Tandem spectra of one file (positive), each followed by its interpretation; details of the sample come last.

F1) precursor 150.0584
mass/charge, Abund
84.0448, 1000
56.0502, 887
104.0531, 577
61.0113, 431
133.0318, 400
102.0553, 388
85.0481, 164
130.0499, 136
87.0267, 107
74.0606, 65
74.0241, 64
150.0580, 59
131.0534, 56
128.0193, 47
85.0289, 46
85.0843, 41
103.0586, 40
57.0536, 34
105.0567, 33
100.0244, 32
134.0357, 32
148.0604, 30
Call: C5H11NO2S, [M+H]+: Methionine or an isomer (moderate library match). CSCCC(N)C(=O)O. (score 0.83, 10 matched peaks). tR 0.3 min.
Fragment ions: 56.0502: C3H6N+ (C2H6O2S lost); 61.0113: C2H5S+ (C3H7NO2 lost); 74.0241: C2H4NO2+ (C3H8S lost); 74.0606: C3H8NO+ (C2H4OS lost); 84.0448: C4H6NO+ (CH6OS lost); 85.0289: C4H5O2+ (CH7NS lost); 87.0267: C4H7S+ (CH5NO2 lost); 102.0553: C4H8NO2+ (CH4S lost); 104.0531: C4H10NS+ (CH2O2 lost); 133.0318: C5H9O2S+ (NH3 lost); 150.0580: C5H12NO2S+ (precursor)

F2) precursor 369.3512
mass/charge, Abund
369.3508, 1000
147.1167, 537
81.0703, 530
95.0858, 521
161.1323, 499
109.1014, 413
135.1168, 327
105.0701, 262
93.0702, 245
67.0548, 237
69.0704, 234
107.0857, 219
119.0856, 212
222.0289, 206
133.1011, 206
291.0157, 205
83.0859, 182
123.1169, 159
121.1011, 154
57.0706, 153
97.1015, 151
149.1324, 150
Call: Formula only (level 4): ion C27H45+; adduct uncertain. tR 0.4 min.
Fragment ions: 57.0706: C4H9+; 67.0548: C5H7+; 69.0704: C5H9+; 81.0703: C6H9+; 83.0859: C6H11+; 93.0702: C7H9+; 95.0858: C7H11+; 97.1015: C7H13+; 105.0701: C8H9+; 107.0857: C8H11+; 109.1014: C8H13+; 119.0856: C9H11+; 121.1011: C9H13+; 123.1169: C9H15+; 133.1011: C10H13+; 135.1168: C10H15+; 147.1167: C11H15+; 149.1324: C11H17+; 161.1323: C12H17+; 369.3508: C27H45+ (precursor)

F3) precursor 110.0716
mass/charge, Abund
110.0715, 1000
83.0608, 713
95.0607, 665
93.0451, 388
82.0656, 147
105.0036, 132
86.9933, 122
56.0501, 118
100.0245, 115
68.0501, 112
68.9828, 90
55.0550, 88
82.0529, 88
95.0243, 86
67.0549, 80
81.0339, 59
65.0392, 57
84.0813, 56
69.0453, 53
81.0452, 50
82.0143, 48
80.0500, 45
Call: The ion is C5H8N3+. Possibly formed in the source. tR 0.3 min.
Fragment ions: 55.0550: C4H7+ (CHN3 lost); 56.0501: C3H6N+ (C2H2N2 lost); 68.0501: C4H6N+ (CH2N2 lost); 69.0453: C3H5N2+ (C2H3N lost); 81.0452: C4H5N2+ (CH3N lost); 83.0608: C4H7N2+ (HCN lost); 93.0451: C5H5N2+ (NH3 lost); 110.0715: C5H8N3+ (precursor)

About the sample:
Source: Mus musculus
Mass spectrometer: Q Exactive Plus
Preparation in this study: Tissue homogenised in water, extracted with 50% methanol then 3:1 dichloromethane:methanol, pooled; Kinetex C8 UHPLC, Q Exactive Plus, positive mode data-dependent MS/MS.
Health: acute Chagas disease
Time: 17 days after infection
Material: oesophagus
Strain: C3H/HeJ
Treatment: infected, benznidazole
Method: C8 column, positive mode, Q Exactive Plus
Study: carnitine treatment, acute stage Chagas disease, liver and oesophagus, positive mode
Tags: Chagas disease, treatment, carnitine, benznidazole, liver, oesophagus
